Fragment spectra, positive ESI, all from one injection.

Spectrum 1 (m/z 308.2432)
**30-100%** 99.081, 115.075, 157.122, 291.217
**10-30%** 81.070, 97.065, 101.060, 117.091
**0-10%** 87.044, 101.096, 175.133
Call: C15H34NO5+; most likely C15H30O5 as [M+NH4]+. No structure assigned. Observed at 7.6 min.
Peaks:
  m/z 291.217 C15H31O5+
  m/z 175.133 C9H19O3+
  m/z 157.122 C9H17O2+
  m/z 117.091 C6H13O2+
  m/z 115.075 C6H11O2+
  m/z 101.096 C6H13O+
  m/z 101.060 C5H9O2+
  m/z 99.081 C6H11O+
  m/z 97.065 C6H9O+
  m/z 87.044 C4H7O2+
  m/z 81.070 C6H9+

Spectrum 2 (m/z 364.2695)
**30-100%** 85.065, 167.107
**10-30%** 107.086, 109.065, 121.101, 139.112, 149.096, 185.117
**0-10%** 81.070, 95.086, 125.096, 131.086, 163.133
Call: C18H38NO6+; most likely C18H34O6 as [M+NH4]+. No structure assigned. Observed at 7.6 min.
Peaks:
  m/z 185.117 C10H17O3+
  m/z 167.107 C10H15O2+
  m/z 163.133 C8H19O3+
  m/z 149.096 C10H13O+
  m/z 139.112 C9H15O+
  m/z 131.086 C10H11+
  m/z 125.096 C8H13O+
  m/z 109.065 C7H9O+
  m/z 107.086 C8H11+
  m/z 95.086 C7H11+
  m/z 85.065 C5H9O+
  m/z 81.070 C6H9+

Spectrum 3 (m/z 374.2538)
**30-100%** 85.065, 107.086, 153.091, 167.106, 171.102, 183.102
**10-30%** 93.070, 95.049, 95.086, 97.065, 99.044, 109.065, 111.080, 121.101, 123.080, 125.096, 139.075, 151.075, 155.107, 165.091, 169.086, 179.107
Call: C19H36NO6+; most likely C19H32O6 as [M+NH4]+. No structure assigned. Observed at 7.6 min.
Peaks:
  m/z 183.102 C10H15O3+
  m/z 179.107 C11H15O2+
  m/z 171.102 C9H15O3+
  m/z 169.086 C9H13O3+
  m/z 167.106 C10H15O2+
  m/z 165.091 C10H13O2+
  m/z 155.107 C9H15O2+
  m/z 153.091 C9H13O2+
  m/z 151.075 C9H11O2+
  m/z 139.075 C8H11O2+
  m/z 125.096 C8H13O+
  m/z 123.080 C8H11O+
  m/z 111.080 C7H11O+
  m/z 109.065 C7H9O+
  m/z 107.086 C8H11+
  m/z 99.044 C5H7O2+
  m/z 97.065 C6H9O+
  m/z 95.086 C7H11+
  m/z 95.049 C6H7O+
  m/z 93.070 C7H9+
  m/z 85.065 C5H9O+

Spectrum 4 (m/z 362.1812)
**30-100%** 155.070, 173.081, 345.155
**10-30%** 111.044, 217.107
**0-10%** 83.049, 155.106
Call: C16H28NO8+; most likely C16H24O8 as [M+NH4]+. No structure assigned. Observed at 7.6 min.
Ranked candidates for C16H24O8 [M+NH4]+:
  1,4,11,14-tetraoxacycloicosane-5,10,15,20-tetrone, O=C1CCCCC(=O)OCCOC(=O)CCCCC(=O)OCCO1, p=0.44
  1,6,11,16-tetraoxacycloicosane-2,5,12,15-tetrone, O=C1CCC(=O)OCCCCOC(=O)CCC(=O)OCCCCO1, p=0.03
  other, p=0.53
Peaks:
  m/z 345.155 C16H25O8+
  m/z 217.107 C10H17O5+
  m/z 173.081 C8H13O4+
  m/z 155.106 C9H15O2+
  m/z 155.070 C8H11O3+
  m/z 111.044 C6H7O2+
  m/z 83.049 C5H7O+

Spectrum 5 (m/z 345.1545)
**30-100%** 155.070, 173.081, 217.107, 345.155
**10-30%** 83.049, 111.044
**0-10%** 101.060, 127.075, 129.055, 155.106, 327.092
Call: Composition C16H25O8+; not identified further. Observed at 7.6 min.
Peaks:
  m/z 345.155 C16H25O8+ (precursor)
  m/z 217.107 C10H17O5+
  m/z 173.081 C8H13O4+
  m/z 155.106 C9H15O2+
  m/z 155.070 C8H11O3+
  m/z 129.055 C6H9O3+
  m/z 127.075 C7H11O2+
  m/z 111.044 C6H7O2+
  m/z 101.060 C5H9O2+
  m/z 83.049 C5H7O+

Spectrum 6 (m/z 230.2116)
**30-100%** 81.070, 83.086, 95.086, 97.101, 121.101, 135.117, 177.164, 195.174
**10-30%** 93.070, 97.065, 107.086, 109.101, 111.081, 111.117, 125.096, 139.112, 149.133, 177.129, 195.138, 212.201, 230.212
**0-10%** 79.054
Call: Composition C13H28NO2+; not identified further. Likely class: Fatty Acyls. Observed at 7.6 min.
Peaks:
  m/z 230.212 C13H28NO2+ (precursor)
  m/z 212.201 C13H26NO+
  m/z 195.174 C13H23O+
  m/z 177.164 C13H21+
  m/z 149.133 C11H17+
  m/z 135.117 C10H15+
  m/z 125.096 C8H13O+
  m/z 111.117 C8H15+
  m/z 111.081 C7H11O+
  m/z 109.101 C8H13+
  m/z 107.086 C8H11+
  m/z 97.101 C7H13+
  m/z 97.065 C6H9O+
  m/z 95.086 C7H11+
  m/z 93.070 C7H9+
  m/z 83.086 C6H11+
  m/z 81.070 C6H9+
  m/z 79.054 C6H7+

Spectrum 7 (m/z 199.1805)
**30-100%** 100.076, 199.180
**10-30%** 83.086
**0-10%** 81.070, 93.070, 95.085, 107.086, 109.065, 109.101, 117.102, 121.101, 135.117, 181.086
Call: C11H23N2O+; most likely C11H22N2O as [M+H]+. No structure assigned. Observed at 7.6 min.
Peaks:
  m/z 199.180 C11H23N2O+ (precursor)
  m/z 135.117 C10H15+
  m/z 117.102 C5H13N2O+
  m/z 109.101 C8H13+
  m/z 109.065 C7H9O+
  m/z 107.086 C8H11+
  m/z 100.076 C5H10NO+
  m/z 95.085 C7H11+
  m/z 93.070 C7H9+
  m/z 83.086 C6H11+
  m/z 81.070 C6H9+

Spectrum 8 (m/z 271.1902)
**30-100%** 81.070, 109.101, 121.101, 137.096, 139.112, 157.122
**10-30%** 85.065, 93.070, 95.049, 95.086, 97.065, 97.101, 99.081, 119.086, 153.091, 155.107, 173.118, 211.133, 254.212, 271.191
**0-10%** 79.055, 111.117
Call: Composition C15H27O4+; not identified further. Observed at 7.7 min.
Peaks:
  m/z 271.191 C15H27O4+ (precursor)
  m/z 211.133 C12H19O3+
  m/z 173.118 C9H17O3+
  m/z 157.122 C9H17O2+
  m/z 155.107 C9H15O2+
  m/z 153.091 C9H13O2+
  m/z 139.112 C9H15O+
  m/z 137.096 C9H13O+
  m/z 119.086 C9H11+
  m/z 111.117 C8H15+
  m/z 109.101 C8H13+
  m/z 99.081 C6H11O+
  m/z 97.101 C7H13+
  m/z 97.065 C6H9O+
  m/z 95.086 C7H11+
  m/z 95.049 C6H7O+
  m/z 93.070 C7H9+
  m/z 85.065 C5H9O+
  m/z 81.070 C6H9+
  m/z 79.055 C6H7+

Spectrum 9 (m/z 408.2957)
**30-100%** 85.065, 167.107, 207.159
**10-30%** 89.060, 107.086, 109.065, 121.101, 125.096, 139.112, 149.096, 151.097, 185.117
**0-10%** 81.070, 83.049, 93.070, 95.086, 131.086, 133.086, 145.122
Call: C20H42NO7+; most likely C20H38O7 as [M+NH4]+. No structure assigned. Observed at 7.7 min.
Peaks:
  m/z 207.159 C10H23O4+
  m/z 185.117 C10H17O3+
  m/z 167.107 C10H15O2+
  m/z 151.097 C6H15O4+
  m/z 149.096 C10H13O+
  m/z 145.122 C8H17O2+
  m/z 139.112 C9H15O+
  m/z 133.086 C6H13O3+
  m/z 131.086 C10H11+
  m/z 125.096 C8H13O+
  m/z 109.065 C7H9O+
  m/z 107.086 C8H11+
  m/z 95.086 C7H11+
  m/z 93.070 C7H9+
  m/z 89.060 C4H9O2+
  m/z 85.065 C5H9O+
  m/z 83.049 C5H7O+
  m/z 81.070 C6H9+

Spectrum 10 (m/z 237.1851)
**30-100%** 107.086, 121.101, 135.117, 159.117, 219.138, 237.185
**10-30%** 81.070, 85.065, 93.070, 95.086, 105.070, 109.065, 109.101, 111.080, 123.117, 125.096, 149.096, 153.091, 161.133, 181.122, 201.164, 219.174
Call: Composition C15H25O2+; not identified further. Observed at 7.7 min.
Peaks:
  m/z 237.185 C15H25O2+ (precursor)
  m/z 219.174 C15H23O+
  m/z 201.164 C15H21+
  m/z 181.122 C11H17O2+
  m/z 161.133 C12H17+
  m/z 159.117 C12H15+
  m/z 153.091 C9H13O2+
  m/z 149.096 C10H13O+
  m/z 135.117 C10H15+
  m/z 125.096 C8H13O+
  m/z 123.117 C9H15+
  m/z 111.080 C7H11O+
  m/z 109.101 C8H13+
  m/z 109.065 C7H9O+
  m/z 107.086 C8H11+
  m/z 105.070 C8H9+
  m/z 95.086 C7H11+
  m/z 93.070 C7H9+
  m/z 85.065 C5H9O+
  m/z 81.070 C6H9+

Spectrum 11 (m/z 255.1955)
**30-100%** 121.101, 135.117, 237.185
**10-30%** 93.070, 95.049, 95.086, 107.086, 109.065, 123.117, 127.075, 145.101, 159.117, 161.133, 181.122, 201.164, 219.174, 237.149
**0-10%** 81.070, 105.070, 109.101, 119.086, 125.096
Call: Composition C15H27O3+; not identified further. Observed at 7.7 min.
Peaks:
  m/z 237.185 C15H25O2+
  m/z 219.174 C15H23O+
  m/z 201.164 C15H21+
  m/z 181.122 C11H17O2+
  m/z 161.133 C12H17+
  m/z 159.117 C12H15+
  m/z 135.117 C10H15+
  m/z 127.075 C7H11O2+
  m/z 125.096 C8H13O+
  m/z 123.117 C9H15+
  m/z 119.086 C9H11+
  m/z 109.101 C8H13+
  m/z 109.065 C7H9O+
  m/z 107.086 C8H11+
  m/z 105.070 C8H9+
  m/z 95.086 C7H11+
  m/z 95.049 C6H7O+
  m/z 93.070 C7H9+
  m/z 81.070 C6H9+

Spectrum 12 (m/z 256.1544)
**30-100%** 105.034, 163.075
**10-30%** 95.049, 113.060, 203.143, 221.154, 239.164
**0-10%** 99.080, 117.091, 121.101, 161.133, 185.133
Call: C13H22NO4+; most likely C13H18O4 as [M+NH4]+. No structure assigned. Likely class: Benzene and substituted derivatives. Observed at 7.7 min.
Ranked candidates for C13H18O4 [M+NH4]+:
  1-(2-hydroxypropoxy)propan-2-yl benzoate, CC(O)COCC(C)OC(=O)c1ccccc1, p=0.08
  2-(2-hydroxypropoxy)propyl benzoate, CC(O)COC(C)COC(=O)c1ccccc1, p=0.05
  3-(3-hydroxypropoxy)propyl benzoate, O=C(OCCCOCCCO)c1ccccc1, p=0.04
  other, p=0.83
Peaks:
  m/z 163.075 C10H11O2+
  m/z 161.133 C12H17+
  m/z 117.091 C6H13O2+
  m/z 113.060 C6H9O2+
  m/z 105.034 C7H5O+
  m/z 99.080 C6H11O+
  m/z 95.049 C6H7O+

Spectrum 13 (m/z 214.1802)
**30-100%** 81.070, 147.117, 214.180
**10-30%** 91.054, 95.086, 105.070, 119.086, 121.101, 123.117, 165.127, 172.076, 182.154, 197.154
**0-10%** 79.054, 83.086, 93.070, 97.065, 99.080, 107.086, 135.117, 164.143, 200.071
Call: Composition C12H24NO2+; not identified further. Observed at 7.8 min.
Peaks:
  m/z 214.180 C12H24NO2+ (precursor)
  m/z 197.154 C12H21O2+
  m/z 182.154 C11H20NO+
  m/z 165.127 C11H17O+
  m/z 164.143 C11H18N+
  m/z 147.117 C11H15+
  m/z 135.117 C10H15+
  m/z 123.117 C9H15+
  m/z 119.086 C9H11+
  m/z 107.086 C8H11+
  m/z 105.070 C8H9+
  m/z 99.080 C6H11O+
  m/z 97.065 C6H9O+
  m/z 95.086 C7H11+
  m/z 93.070 C7H9+
  m/z 91.054 C7H7+
  m/z 83.086 C6H11+
  m/z 81.070 C6H9+
  m/z 79.054 C6H7+

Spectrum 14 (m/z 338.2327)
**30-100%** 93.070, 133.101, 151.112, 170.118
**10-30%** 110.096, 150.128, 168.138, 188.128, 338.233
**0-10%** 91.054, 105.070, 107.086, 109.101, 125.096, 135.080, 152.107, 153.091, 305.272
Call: Composition C19H32NO4+; not identified further. Observed at 7.8 min.
Peaks:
  m/z 338.233 C19H32NO4+ (precursor)
  m/z 188.128 C9H18NO3+
  m/z 170.118 C9H16NO2+
  m/z 168.138 C10H18NO+
  m/z 153.091 C9H13O2+
  m/z 152.107 C9H14NO+
  m/z 151.112 C10H15O+
  m/z 150.128 C10H16N+
  m/z 135.080 C9H11O+
  m/z 133.101 C10H13+
  m/z 125.096 C8H13O+
  m/z 110.096 C7H12N+
  m/z 109.101 C8H13+
  m/z 107.086 C8H11+
  m/z 105.070 C8H9+
  m/z 93.070 C7H9+
  m/z 91.054 C7H7+

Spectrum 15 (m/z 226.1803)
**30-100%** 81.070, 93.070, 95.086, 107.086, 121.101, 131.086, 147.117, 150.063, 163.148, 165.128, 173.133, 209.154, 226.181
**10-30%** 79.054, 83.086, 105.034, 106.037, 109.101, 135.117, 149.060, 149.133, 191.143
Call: Composition C13H24NO2+; not identified further. Observed at 7.8 min.
Peaks:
  m/z 226.181 C13H24NO2+ (precursor)
  m/z 209.154 C13H21O2+
  m/z 191.143 C13H19O+
  m/z 173.133 C13H17+
  m/z 165.128 C11H17O+
  m/z 163.148 C12H19+
  m/z 149.133 C11H17+
  m/z 147.117 C11H15+
  m/z 135.117 C10H15+
  m/z 131.086 C10H11+
  m/z 109.101 C8H13+
  m/z 107.086 C8H11+
  m/z 105.034 C7H5O+
  m/z 95.086 C7H11+
  m/z 93.070 C7H9+
  m/z 83.086 C6H11+
  m/z 81.070 C6H9+
  m/z 79.054 C6H7+

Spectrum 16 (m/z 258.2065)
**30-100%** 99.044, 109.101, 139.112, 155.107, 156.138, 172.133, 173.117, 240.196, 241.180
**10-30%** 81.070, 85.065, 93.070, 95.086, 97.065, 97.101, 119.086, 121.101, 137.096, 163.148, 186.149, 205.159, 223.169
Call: Composition C14H28NO3+; not identified further. Observed at 7.8 min.
Peaks:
  m/z 241.180 C14H25O3+
  m/z 240.196 C14H26NO2+
  m/z 223.169 C14H23O2+
  m/z 205.159 C14H21O+
  m/z 186.149 C10H20NO2+
  m/z 173.117 C9H17O3+
  m/z 172.133 C9H18NO2+
  m/z 163.148 C12H19+
  m/z 156.138 C9H18NO+
  m/z 155.107 C9H15O2+
  m/z 139.112 C9H15O+
  m/z 137.096 C9H13O+
  m/z 119.086 C9H11+
  m/z 109.101 C8H13+
  m/z 99.044 C5H7O2+
  m/z 97.101 C7H13+
  m/z 97.065 C6H9O+
  m/z 95.086 C7H11+
  m/z 93.070 C7H9+
  m/z 85.065 C5H9O+
  m/z 81.070 C6H9+

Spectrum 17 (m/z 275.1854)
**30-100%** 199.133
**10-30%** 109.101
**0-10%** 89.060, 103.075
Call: C14H27O5+; most likely C14H26O5 as [M+H]+. No structure assigned. Observed at 7.8 min.
Peaks:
  m/z 199.133 C11H19O3+
  m/z 109.101 C8H13+
  m/z 103.075 C5H11O2+
  m/z 89.060 C4H9O2+

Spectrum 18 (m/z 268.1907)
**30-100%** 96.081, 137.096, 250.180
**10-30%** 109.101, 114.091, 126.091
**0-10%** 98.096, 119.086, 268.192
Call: Composition C15H26NO3+; not identified further. Observed at 8.0 min.
Ranked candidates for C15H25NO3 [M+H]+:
  2-[1-[(2-oxoazepan-1-yl)methyl]cyclohexyl]acetic acid, O=C(O)CC1(CN2CCCCCC2=O)CCCCC1, p=0.25
  other, p=0.75
Peaks:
  m/z 268.192 C15H26NO3+ (precursor)
  m/z 250.180 C15H24NO2+
  m/z 137.096 C9H13O+
  m/z 126.091 C7H12NO+
  m/z 119.086 C9H11+
  m/z 114.091 C6H12NO+
  m/z 109.101 C8H13+
  m/z 98.096 C6H12N+
  m/z 96.081 C6H10N+

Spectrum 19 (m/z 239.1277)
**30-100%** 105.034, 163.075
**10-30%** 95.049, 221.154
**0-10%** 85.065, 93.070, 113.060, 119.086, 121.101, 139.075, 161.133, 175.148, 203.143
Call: C13H19O4+; most likely C13H18O4 as [M+H]+. No structure assigned. Observed at 8.0 min.
Peaks:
  m/z 163.075 C10H11O2+
  m/z 161.133 C12H17+
  m/z 139.075 C8H11O2+
  m/z 119.086 C9H11+
  m/z 113.060 C6H9O2+
  m/z 105.034 C7H5O+
  m/z 95.049 C6H7O+
  m/z 93.070 C7H9+
  m/z 85.065 C5H9O+

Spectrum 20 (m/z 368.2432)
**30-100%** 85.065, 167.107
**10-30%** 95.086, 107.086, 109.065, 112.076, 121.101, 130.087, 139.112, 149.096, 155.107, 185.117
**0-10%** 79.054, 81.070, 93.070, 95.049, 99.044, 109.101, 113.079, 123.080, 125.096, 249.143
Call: Composition C20H34NO5+; not identified further. Observed at 8.0 min.
Peaks:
  m/z 185.117 C10H17O3+
  m/z 167.107 C10H15O2+
  m/z 155.107 C9H15O2+
  m/z 149.096 C10H13O+
  m/z 139.112 C9H15O+
  m/z 125.096 C8H13O+
  m/z 123.080 C8H11O+
  m/z 109.101 C8H13+
  m/z 109.065 C7H9O+
  m/z 107.086 C8H11+
  m/z 99.044 C5H7O2+
  m/z 95.086 C7H11+
  m/z 95.049 C6H7O+
  m/z 93.070 C7H9+
  m/z 85.065 C5H9O+
  m/z 81.070 C6H9+
  m/z 79.054 C6H7+

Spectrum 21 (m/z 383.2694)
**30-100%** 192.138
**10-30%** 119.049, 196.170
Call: Composition C24H35N2O2+; not identified further. Observed at 8.0 min.
Peaks:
  m/z 196.170 C12H22NO+
  m/z 192.138 C12H18NO+
  m/z 119.049 C8H7O+

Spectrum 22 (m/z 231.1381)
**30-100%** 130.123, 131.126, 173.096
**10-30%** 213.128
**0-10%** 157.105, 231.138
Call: Composition C15H19O2+; not identified further. Observed at 8.0 min.
Peaks:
  m/z 231.138 C15H19O2+ (precursor)
  m/z 213.128 C15H17O+
  m/z 173.096 C12H13O+

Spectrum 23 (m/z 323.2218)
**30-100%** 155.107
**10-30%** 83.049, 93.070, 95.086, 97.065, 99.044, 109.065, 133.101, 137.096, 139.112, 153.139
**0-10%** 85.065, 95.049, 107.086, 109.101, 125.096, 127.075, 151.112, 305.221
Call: Composition C19H31O4+; not identified further. Observed at 8.1 min.
Peaks:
  m/z 155.107 C9H15O2+
  m/z 151.112 C10H15O+
  m/z 139.112 C9H15O+
  m/z 137.096 C9H13O+
  m/z 133.101 C10H13+
  m/z 127.075 C7H11O2+
  m/z 125.096 C8H13O+
  m/z 109.101 C8H13+
  m/z 109.065 C7H9O+
  m/z 107.086 C8H11+
  m/z 99.044 C5H7O2+
  m/z 97.065 C6H9O+
  m/z 95.086 C7H11+
  m/z 95.049 C6H7O+
  m/z 93.070 C7H9+
  m/z 85.065 C5H9O+
  m/z 83.049 C5H7O+

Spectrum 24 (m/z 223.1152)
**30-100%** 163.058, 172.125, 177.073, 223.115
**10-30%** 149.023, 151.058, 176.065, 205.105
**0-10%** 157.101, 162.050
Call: Composition C13H19OS+; not identified further. Observed at 8.1 min.
Peaks:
  m/z 223.115 C13H19OS+ (precursor)
  m/z 205.105 C13H17S+
  m/z 177.073 C11H13S+
  m/z 176.065 C11H12S+•
  m/z 172.125 C13H16+•
  m/z 163.058 C10H11S+
  m/z 157.101 C12H13+
  m/z 151.058 C9H11S+

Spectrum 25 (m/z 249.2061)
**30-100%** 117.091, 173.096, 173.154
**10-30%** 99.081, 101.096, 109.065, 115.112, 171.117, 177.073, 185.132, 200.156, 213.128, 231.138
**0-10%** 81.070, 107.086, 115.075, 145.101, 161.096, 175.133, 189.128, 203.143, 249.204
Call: C13H29O4+; most likely C13H28O4 as [M+H]+. No structure assigned. Observed at 8.1 min.
Peaks:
  m/z 249.204 C13H29O4+ (precursor)
  m/z 175.133 C9H19O3+
  m/z 173.154 C10H21O2+
  m/z 117.091 C6H13O2+
  m/z 115.112 C7H15O+
  m/z 115.075 C6H11O2+
  m/z 109.065 C7H9O+
  m/z 107.086 C8H11+
  m/z 101.096 C6H13O+
  m/z 99.081 C6H11O+
  m/z 81.070 C6H9+

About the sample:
Source given for the study: environmental samples
Mass spectrometer: Q Exactive
Preparation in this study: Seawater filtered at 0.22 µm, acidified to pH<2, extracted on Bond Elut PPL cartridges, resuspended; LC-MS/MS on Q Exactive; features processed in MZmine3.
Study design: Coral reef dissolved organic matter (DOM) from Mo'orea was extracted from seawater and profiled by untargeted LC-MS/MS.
Method: Q Exactive LC-MS/MS, PPL extract
Setting: coral reef, Mo'orea
Material: seawater DOM (PPL extract)
Study: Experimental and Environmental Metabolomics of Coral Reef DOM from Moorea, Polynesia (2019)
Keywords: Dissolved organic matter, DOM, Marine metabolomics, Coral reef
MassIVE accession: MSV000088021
